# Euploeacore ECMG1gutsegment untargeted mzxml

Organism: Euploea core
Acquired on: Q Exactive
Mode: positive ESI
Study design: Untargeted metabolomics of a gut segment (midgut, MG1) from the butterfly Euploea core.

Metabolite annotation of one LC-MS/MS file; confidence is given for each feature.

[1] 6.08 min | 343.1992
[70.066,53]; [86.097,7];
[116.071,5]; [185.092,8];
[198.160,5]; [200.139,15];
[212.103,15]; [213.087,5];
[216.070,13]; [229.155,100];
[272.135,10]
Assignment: C15H27N4O5+; most likely C15H26N4O5 as [M+H]+. No structure assigned. Class: Polypeptides.
Peak formulas, by exact mass: 70.066: C4H8N+; 86.097: C5H12N+; 116.071: C5H10NO2+; 185.092: C8H13N2O3+ loss of C7H14N2O2; 198.160: C10H20N3O+ loss of C5H7NO4; 200.139: C9H18N3O2+ loss of C6H9NO3; 212.103: C9H14N3O3+ loss of C6H13NO2; 213.087: C9H13N2O4+ loss of C6H14N2O; 229.155: C11H21N2O3+ loss of C4H6N2O2

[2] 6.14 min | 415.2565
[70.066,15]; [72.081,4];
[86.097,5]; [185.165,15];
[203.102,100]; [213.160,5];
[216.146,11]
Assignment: C19H35N4O6+; most likely C19H34N4O6 as [M+H]+. No structure assigned. Class: Polypeptides.
Peak formulas, by exact mass: 70.066: C4H8N+; 72.081: C4H10N+; 86.097: C5H12N+; 185.165: C10H21N2O+; 203.102: C8H15N2O4+; 213.160: C11H21N2O2+
Structure candidates for C19H34N4O6 [M+H]+, most likely first: CCC(C)C(N)C(=O)NC(C(=O)N1CCCC1C(=O)NC(CO)C(=O)O)C(C)C (in silico): 0.16; CCC(C)C(NC(=O)C(N)C(C)C)C(=O)N1CCCC1C(=O)NC(CO)C(=O)O (in silico): 0.04; something else: 0.80

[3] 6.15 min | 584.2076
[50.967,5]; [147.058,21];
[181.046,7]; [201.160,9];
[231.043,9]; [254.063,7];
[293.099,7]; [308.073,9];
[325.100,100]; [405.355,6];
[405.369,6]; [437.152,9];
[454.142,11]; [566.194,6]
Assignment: Best formula C28H28F3N7O2S as [M+H]+; not identified further.
Peak formulas, by exact mass: 147.058: C5H11N2OS+; 201.160: C10H21N2O2+; 454.142: C24H22F2N3O2S+ loss of C4H7FN4; 566.194: C28H27F3N7OS+ loss of H2O

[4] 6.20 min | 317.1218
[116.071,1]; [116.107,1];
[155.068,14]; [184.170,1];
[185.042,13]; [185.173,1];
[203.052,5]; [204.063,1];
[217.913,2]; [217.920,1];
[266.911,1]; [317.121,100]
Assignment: C12H22NaO8+; most likely C12H22O8 as [M+Na]+. No structure assigned.
Peak formulas, by exact mass: 155.068: C6H12NaO3+ loss of C6H10O5; 185.042: C6H10NaO5+ loss of C6H12O3; 203.052: C6H12NaO6+ loss of C6H10O2; 317.121: precursor

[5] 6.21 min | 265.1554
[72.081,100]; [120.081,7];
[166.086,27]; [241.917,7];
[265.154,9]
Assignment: [M+H]+, C14H20N2O3, CC(C)C(N)C(=O)NC(Cc1ccccc1)C(=O)O, Valylphenylalanine [level 2]. Compound class: Organic acids and derivatives > Carboxylic acids and derivatives.
Peak formulas, by exact mass: 72.081: C4H10N+ valine immonium; 120.081: C8H10N+ phenylalanine immonium; 166.086: C9H12NO2+ loss of C5H9NO; 265.154: precursor

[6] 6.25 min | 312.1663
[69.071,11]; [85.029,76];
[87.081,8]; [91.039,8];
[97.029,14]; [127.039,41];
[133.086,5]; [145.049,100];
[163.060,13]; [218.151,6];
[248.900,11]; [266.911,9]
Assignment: C12H26NO8+; most likely C12H22O8 as [M+NH4]+. No structure assigned.
Peak formulas, by exact mass: 69.071: C5H9+; 85.029: C4H5O2+; 87.081: C5H11O+; 91.039: C3H7O3+; 97.029: C5H5O2+; 127.039: C6H7O3+ loss of C6H19NO5; 133.086: C6H13O3+ loss of C6H13NO5; 145.049: C6H9O4+ loss of C6H17NO4; 163.060: C6H11O5+ loss of C6H15NO3

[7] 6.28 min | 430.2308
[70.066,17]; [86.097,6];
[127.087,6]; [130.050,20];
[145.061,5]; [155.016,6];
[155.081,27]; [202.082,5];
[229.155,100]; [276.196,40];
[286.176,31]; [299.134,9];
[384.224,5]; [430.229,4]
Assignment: C18H32N5O7+; most likely C18H31N5O7 as [M+H]+. No structure assigned. Class: Polypeptides.
Peak formulas, by exact mass: 70.066: C4H8N+; 86.097: C5H12N+; 127.087: C6H11N2O+; 130.050: C5H8NO3+; 145.061: C5H9N2O3+; 155.081: C7H11N2O2+; 202.082: C7H12N3O4+; 229.155: C11H21N2O3+; 286.176: C13H24N3O4+ loss of C5H8N2O3; 299.134: C12H19N4O5+ loss of C6H13NO2; 384.224: C17H30N5O5+ loss of CH2O2; 430.229: precursor

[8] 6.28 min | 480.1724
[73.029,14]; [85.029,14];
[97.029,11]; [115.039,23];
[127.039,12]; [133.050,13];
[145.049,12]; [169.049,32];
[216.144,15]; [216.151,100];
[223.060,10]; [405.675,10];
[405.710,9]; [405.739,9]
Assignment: C19H30NO13+; most likely C19H26O13 as [M+NH4]+. No structure assigned.
Peak formulas, by exact mass: 73.029: C3H5O2+; 85.029: C4H5O2+; 97.029: C5H5O2+; 115.039: C5H7O3+; 127.039: C6H7O3+; 133.050: C5H9O4+; 145.049: C6H9O4+; 169.049: C8H9O4+; 216.151: C15H20O+•; 223.060: C11H11O5+

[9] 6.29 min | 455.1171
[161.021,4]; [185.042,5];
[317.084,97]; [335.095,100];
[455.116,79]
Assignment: C18H24NaO12+; most likely C18H24O12 as [M+Na]+. No structure assigned. Class: Organooxygen compounds.
Peak formulas, by exact mass: 161.021: C7H6NaO3+; 185.042: C6H10NaO5+; 317.084: C11H18NaO9+ loss of C7H6O3; 335.095: C11H20NaO10+ loss of C7H4O2; 455.116: precursor
Structure candidates for C18H24O12 [M+Na]+, most likely first: O=C(OC1OC(COC2OCC(O)C(O)C2O)C(O)C(O)C1O)c1ccccc1O (in silico): 0.14; O=C(O)c1ccccc1OC1OC(COC2OCC(O)C(O)C2O)C(O)C(O)C1O (in silico): 0.06; something else: 0.80

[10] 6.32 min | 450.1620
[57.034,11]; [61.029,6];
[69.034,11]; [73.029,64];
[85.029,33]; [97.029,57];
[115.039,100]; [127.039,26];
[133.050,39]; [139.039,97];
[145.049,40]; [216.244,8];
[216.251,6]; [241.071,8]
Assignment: C18H28NO12+; most likely C18H24O12 as [M+NH4]+. No structure assigned. Class: Organooxygen compounds.
Peak formulas, by exact mass: 57.034: C3H5O+; 61.029: C2H5O2+; 69.034: C4H5O+; 73.029: C3H5O2+; 85.029: C4H5O2+; 97.029: C5H5O2+; 115.039: C5H7O3+; 127.039: C6H7O3+; 133.050: C5H9O4+; 139.039: C7H7O3+; 145.049: C6H9O4+; 241.071: C11H13O6+
Structure candidates for C18H24O12 [M+NH4]+, most likely first: O=C(O)c1ccccc1OC1OC(COC2OCC(O)C(O)C2O)C(O)C(O)C1O (in silico): 0.05; O=C(O)c1ccc(OC2OC(COC3OCC(O)C(O)C3O)C(O)C(O)C2O)cc1 (in silico): 0.04; O=C(OC1OC(COC2OCC(O)C(O)C2O)C(O)C(O)C1O)c1ccc(O)cc1 (in silico): 0.03; O=C(OC1OC(COC2OCC(O)C(O)C2O)C(O)C(O)C1O)c1ccccc1O (in silico): 0.03; something else: 0.85

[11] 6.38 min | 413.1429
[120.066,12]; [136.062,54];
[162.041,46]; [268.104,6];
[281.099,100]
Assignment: [M+H]+, C15H20N6O8, CC(O)C(NC(=O)Nc1ncnc2c1ncn2C1OC(CO)C(O)C1O)C(=O)O, N6-Threonylcarbamoyladenosine [level 2]. Belongs to Purine nucleosides.
Peak formulas, by exact mass: 120.066: C4H10NO3+; 136.062: C5H6N5+ protonated adenine; 281.099: C10H13N6O4+ loss of C5H8O4

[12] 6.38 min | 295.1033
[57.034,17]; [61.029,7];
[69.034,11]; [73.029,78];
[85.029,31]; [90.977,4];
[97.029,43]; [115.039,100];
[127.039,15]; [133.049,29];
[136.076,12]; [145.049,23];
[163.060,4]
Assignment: The ion is C11H19O9+.
Peak formulas, by exact mass: 57.034: C3H5O+; 61.029: C2H5O2+; 69.034: C4H5O+; 73.029: C3H5O2+; 85.029: C4H5O2+; 97.029: C5H5O2+ loss of C6H14O7; 115.039: C5H7O3+ loss of C6H12O6; 127.039: C6H7O3+ loss of C5H12O6; 133.049: C5H9O4+ loss of C6H10O5; 145.049: C6H9O4+ loss of C5H10O5; 163.060: C6H11O5+ loss of C5H8O4

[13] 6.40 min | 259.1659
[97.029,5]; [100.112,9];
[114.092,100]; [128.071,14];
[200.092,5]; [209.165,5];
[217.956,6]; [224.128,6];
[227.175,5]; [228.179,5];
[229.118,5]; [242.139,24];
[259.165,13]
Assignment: C12H23N2O4+; most likely C12H22N2O4 as [M+H]+. No structure assigned. Class: Fatty Acyls.
Peak formulas, by exact mass: 97.029: C5H5O2+ loss of C7H18N2O2; 100.112: C6H14N+ loss of C6H9NO4; 114.092: C6H12NO+ loss of C6H11NO3; 128.071: C6H10NO2+ loss of C6H13NO2; 200.092: C9H14NO4+ loss of C3H9N; 224.128: C12H18NO3+ loss of H2O + NH3; 229.118: C10H17N2O4+ loss of C2H6; 242.139: C12H20NO4+ loss of NH3; 259.165: precursor
Structure candidates for C12H22N2O4 [M+H]+, most likely first: NC(=O)CCCCC(=O)NCCCCCC(=O)O (in silico): 0.11; something else: 0.89

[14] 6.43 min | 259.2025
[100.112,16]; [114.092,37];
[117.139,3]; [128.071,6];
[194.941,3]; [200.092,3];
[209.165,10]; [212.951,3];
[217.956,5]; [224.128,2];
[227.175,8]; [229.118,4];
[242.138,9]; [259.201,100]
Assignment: C13H27N2O3+; most likely C13H26N2O3 as [M+H]+. No structure assigned. Class: Fatty Acyls.
Peak formulas, by exact mass: 100.112: C6H14N+ loss of C7H13NO3; 114.092: C6H12NO+ loss of C7H15NO2; 117.139: C6H17N2+ loss of C7H10O3; 128.071: C6H10NO2+ loss of C7H17NO; 209.165: C12H21N2O+ loss of CH6O2; 227.175: C12H23N2O2+ loss of CH4O; 259.201: precursor

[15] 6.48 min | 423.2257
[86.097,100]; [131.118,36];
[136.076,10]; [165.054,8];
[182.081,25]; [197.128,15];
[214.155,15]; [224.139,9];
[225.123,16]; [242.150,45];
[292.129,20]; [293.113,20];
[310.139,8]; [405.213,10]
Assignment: C20H31N4O6+; most likely C20H30N4O6 as [M+H]+. No structure assigned.
Peak formulas, by exact mass: 86.097: C5H12N+; 131.118: C6H15N2O+; 136.076: C8H10NO+; 165.054: C9H9O3+; 182.081: C9H12NO3+; 197.128: C10H17N2O2+; 214.155: C10H20N3O2+; 224.139: C11H18N3O2+ loss of C9H13NO4; 225.123: C11H17N2O3+ loss of C9H14N2O3; 242.150: C11H20N3O3+ loss of C9H11NO3; 292.129: C14H18N3O4+ loss of C6H13NO2; 293.113: C14H17N2O5+ loss of C6H14N2O; 310.139: C14H20N3O5+ loss of C6H11NO; 405.213: C20H29N4O5+ loss of H2O
Structure candidates for C20H30N4O6 [M+H]+, most likely first: Ile-Gln-Tyr, CCC(C)C(N)C(=O)NC(CCC(N)=O)C(=O)NC(Cc1ccc(O)cc1)C(=O)O: 0.44; Leu-Gln-Tyr, CC(C)CC(N)C(=O)NC(CCC(N)=O)C(=O)NC(Cc1ccc(O)cc1)C(=O)O: 0.08; something else: 0.48

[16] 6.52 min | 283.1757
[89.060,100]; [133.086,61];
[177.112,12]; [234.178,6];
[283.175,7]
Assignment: [M+H]+, C12H26O7, OCCOCCOCCOCCOCCOCCO, Hexaethylene glycol [level 2] Regioisomers cannot be ruled out by MS2. Compound class: Organic oxygen compounds > Organooxygen compounds.
Peak formulas, by exact mass: 89.060: C4H9O2+ loss of C8H18O5; 133.086: C6H13O3+ loss of C6H14O4; 177.112: C8H17O4+ loss of C4H10O3; 283.175: precursor

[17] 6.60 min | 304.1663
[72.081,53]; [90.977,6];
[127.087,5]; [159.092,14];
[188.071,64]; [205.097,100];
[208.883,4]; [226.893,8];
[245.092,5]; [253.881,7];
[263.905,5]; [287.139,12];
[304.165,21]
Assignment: Tentative: Val-trp (C16H21N3O3, [M+H]+), CC(C)C(N)C(=O)NC(Cc1c[nH]c2ccccc12)C(=O)O, or a close isomer. Belongs to Carboxylic acids and derivatives.
Peak formulas, by exact mass: 72.081: C4H10N+; 127.087: C6H11N2O+ loss of C10H11NO2; 159.092: C10H11N2+ loss of C6H11NO3; 188.071: C11H10NO2+ loss of C5H12N2O; 205.097: C11H13N2O2+ loss of C5H9NO; 287.139: C16H19N2O3+ loss of NH3; 304.165: precursor

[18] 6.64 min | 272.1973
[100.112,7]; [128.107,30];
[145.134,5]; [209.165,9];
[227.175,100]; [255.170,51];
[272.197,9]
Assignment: The ion is C13H26N3O3+. Class: Carboxylic acids and derivatives.
Peak formulas, by exact mass: 100.112: C6H14N+ loss of C7H12N2O3; 128.107: C7H14NO+ loss of C6H12N2O2; 145.134: C7H17N2O+ loss of C6H9NO2; 209.165: C12H21N2O+ loss of CH5NO2; 227.175: C12H23N2O2+ loss of CH3NO; 255.170: C13H23N2O3+ loss of NH3; 272.197: precursor

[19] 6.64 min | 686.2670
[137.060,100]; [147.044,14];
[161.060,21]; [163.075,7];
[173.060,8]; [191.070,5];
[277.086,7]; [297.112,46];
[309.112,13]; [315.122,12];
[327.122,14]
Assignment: C31H44NO16+; most likely C31H40O16 as [M+NH4]+. No structure assigned.
Peak formulas, by exact mass: 137.060: C8H9O2+; 147.044: C9H7O2+; 161.060: C10H9O2+; 163.075: C10H11O2+; 173.060: C11H9O2+; 191.070: C11H11O3+; 277.086: C18H13O3+; 297.112: C18H17O4+; 309.112: C19H17O4+; 315.122: C18H19O5+; 327.122: C19H19O5+

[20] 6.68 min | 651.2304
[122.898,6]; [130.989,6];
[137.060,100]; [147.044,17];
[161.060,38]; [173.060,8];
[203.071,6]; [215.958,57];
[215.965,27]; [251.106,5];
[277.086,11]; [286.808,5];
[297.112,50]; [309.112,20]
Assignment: The ion is C31H39O15+.
Peak formulas, by exact mass: 137.060: C8H9O2+; 147.044: C9H7O2+; 161.060: C10H9O2+; 173.060: C11H9O2+; 203.071: C12H11O3+; 251.106: C17H15O2+; 277.086: C18H13O3+; 297.112: C18H17O4+; 309.112: C19H17O4+

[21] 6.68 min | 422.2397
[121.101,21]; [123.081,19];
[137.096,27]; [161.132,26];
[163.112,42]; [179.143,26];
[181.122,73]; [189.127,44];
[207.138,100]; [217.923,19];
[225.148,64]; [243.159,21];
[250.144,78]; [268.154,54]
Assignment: C19H36NO9+; most likely C19H32O9 as [M+NH4]+. No structure assigned.
Peak formulas, by exact mass: 121.101: C9H13+; 123.081: C8H11O+; 137.096: C9H13O+; 161.132: C12H17+; 163.112: C11H15O+; 179.143: C12H19O+; 181.122: C11H17O2+; 189.127: C13H17O+; 207.138: C13H19O2+; 225.148: C13H21O3+ loss of C6H15NO6; 243.159: C13H23O4+ loss of C6H13NO5

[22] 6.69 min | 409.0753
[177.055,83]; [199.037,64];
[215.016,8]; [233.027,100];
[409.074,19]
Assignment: O-Feruloylgalactaric acid, COc1cc(C=CC(=O)OC(C(=O)O)C(O)C(O)C(O)C(=O)O)ccc1O or a close isomer (C16H18O11, [M+Na]+). Class: Organooxygen compounds.
Peak formulas, by exact mass: 177.055: C10H9O3+; 199.037: C10H8NaO3+; 215.016: C6H8NaO7+ loss of C10H10O4; 233.027: C6H10NaO8+ loss of C10H8O3; 409.074: precursor
Structure candidates for C16H18O11 [M+Na]+, most likely first: O-Feruloylgalactaric acid, COc1cc(C=CC(=O)OC(C(=O)O)C(O)C(O)C(O)C(=O)O)ccc1O: 0.42; something else: 0.58

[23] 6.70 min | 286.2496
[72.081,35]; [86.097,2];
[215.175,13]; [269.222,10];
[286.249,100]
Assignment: C15H32N3O2+; most likely C15H31N3O2 as [M+H]+. No structure assigned.
Peak formulas, by exact mass: 72.081: C4H10N+; 86.097: C5H12N+; 215.175: C11H23N2O2+ loss of C4H9N; 269.222: C15H29N2O2+ loss of NH3; 286.249: precursor

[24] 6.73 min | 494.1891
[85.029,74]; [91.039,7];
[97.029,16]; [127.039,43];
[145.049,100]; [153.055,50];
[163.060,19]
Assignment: C20H32NO13+; most likely C20H28O13 as [M+NH4]+. No structure assigned.
Peak formulas, by exact mass: 85.029: C4H5O2+; 91.039: C3H7O3+; 97.029: C5H5O2+; 127.039: C6H7O3+; 145.049: C6H9O4+; 153.055: C8H9O3+; 163.060: C6H11O5+
Structure candidates for C20H28O13 [M+NH4]+, most likely first: COC(=O)c1ccc(OC2OC(CO)C(O)C(O)C2OC2OC(CO)C(O)C(O)C2O)cc1: 0.09; COC(=O)c1ccc(OC2OC(CO)C(OC3OC(CO)C(O)C(O)C3O)C(O)C2O)cc1: 0.07; COC(=O)c1ccccc1OC1OC(COC2OC(CO)C(O)C(O)C2O)C(O)C(O)C1O (in silico): 0.07; COC(=O)c1ccccc1OC1OC(CO)C(O)C(O)C1OC1OC(CO)C(O)C(O)C1O: 0.04; COC(=O)c1ccccc1OC1OC(CO)C(OC2OC(CO)C(O)C(O)C2O)C(O)C1O: 0.03; something else: 0.70

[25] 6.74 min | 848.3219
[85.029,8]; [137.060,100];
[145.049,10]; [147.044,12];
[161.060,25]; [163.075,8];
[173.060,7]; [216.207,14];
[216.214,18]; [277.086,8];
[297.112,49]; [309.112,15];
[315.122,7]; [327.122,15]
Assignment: C37H54NO21+; most likely C37H50O21 as [M+NH4]+. No structure assigned.
Peak formulas, by exact mass: 85.029: C4H5O2+; 137.060: C8H9O2+; 145.049: C6H9O4+; 147.044: C9H7O2+; 161.060: C10H9O2+; 163.075: C10H11O2+; 173.060: C11H9O2+; 277.086: C18H13O3+; 297.112: C18H17O4+; 309.112: C19H17O4+; 315.122: C18H19O5+; 327.122: C19H19O5+

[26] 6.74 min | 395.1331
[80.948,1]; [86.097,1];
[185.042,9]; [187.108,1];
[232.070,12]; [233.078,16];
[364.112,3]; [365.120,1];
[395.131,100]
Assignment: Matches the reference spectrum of Syringin. Formula C17H24O9, ion [M+Na]+, structure c1(C=CCO)cc(OC)c(OC2OC(CO)C(O)C(O)C2O)c(OC)c1. A positional isomer or stereoisomer could give the same spectrum. Class: Organooxygen compounds.
Peak formulas, by exact mass: 185.042: C6H10NaO5+; 232.070: C11H13NaO4+•; 233.078: C11H14NaO4+ loss of C6H10O5; 364.112: C16H21NaO8+•; 365.120: C16H22NaO8+ loss of CH2O; 395.131: precursor

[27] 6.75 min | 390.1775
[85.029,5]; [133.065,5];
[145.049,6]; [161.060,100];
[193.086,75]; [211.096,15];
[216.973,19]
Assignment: Tentative: Syringin (C17H24O9, [M+NH4]+), O(c1c(OC)cc(C=CCO)cc1OC)C1OC(CO)C(O)C(O)C1O, or a close isomer. Compound class: Organic oxygen compounds > Organooxygen compounds.
Peak formulas, by exact mass: 85.029: C4H5O2+; 133.065: C9H9O+; 145.049: C6H9O4+; 161.060: C10H9O2+; 193.086: C11H13O3+ loss of C6H15NO6; 211.096: C11H15O4+ loss of C6H13NO5

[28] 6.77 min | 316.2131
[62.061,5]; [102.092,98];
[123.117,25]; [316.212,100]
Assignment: C16H30NO5+; most likely C16H29NO5 as [M+H]+. No structure assigned. Class: Fatty Acyls.
Peak formulas, by exact mass: 62.061: C2H8NO+; 102.092: C5H12NO+; 123.117: C9H15+ loss of C7H15NO5; 316.212: precursor
Structure candidates for C16H29NO5 [M+H]+, most likely first: COC(=O)CCC(=O)OCCN1C(C)(C)CC(O)CC1(C)C: 0.11; CC1(C)CC(OC(=O)CCCC(=O)O)CC(C)(C)N1CCO (in silico): 0.03; COC(=O)CCC(=O)OC1CC(C)(C)N(CCO)C(C)(C)C1 (in silico): 0.03; something else: 0.83

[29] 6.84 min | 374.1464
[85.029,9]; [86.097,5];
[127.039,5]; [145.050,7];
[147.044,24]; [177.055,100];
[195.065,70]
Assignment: The ion is C16H24NO9+. Class: Organooxygen compounds.
Peak formulas, by exact mass: 85.029: C4H5O2+; 127.039: C6H7O3+; 145.050: C6H9O4+; 147.044: C9H7O2+; 177.055: C10H9O3+ loss of C6H15NO6; 195.065: C10H11O4+ loss of C6H13NO5

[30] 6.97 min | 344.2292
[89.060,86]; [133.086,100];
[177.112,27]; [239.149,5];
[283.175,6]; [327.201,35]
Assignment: Best structure, with high confidence: heptaethylene glycol, OCCOCCOCCOCCOCCOCCOCCO (C14H30O8, [M+NH4]+). Class: Organooxygen compounds.
Peak formulas, by exact mass: 89.060: C4H9O2+; 133.086: C6H13O3+; 177.112: C8H17O4+ loss of C6H17NO4; 239.149: C10H23O6+ loss of C4H11NO2; 283.175: C12H27O7+ loss of C2H7NO; 327.201: C14H31O8+ loss of NH3
Structure candidates for C14H30O8 [M+NH4]+, most likely first: heptaethylene glycol, OCCOCCOCCOCCOCCOCCOCCO: 0.96; something else: 0.04
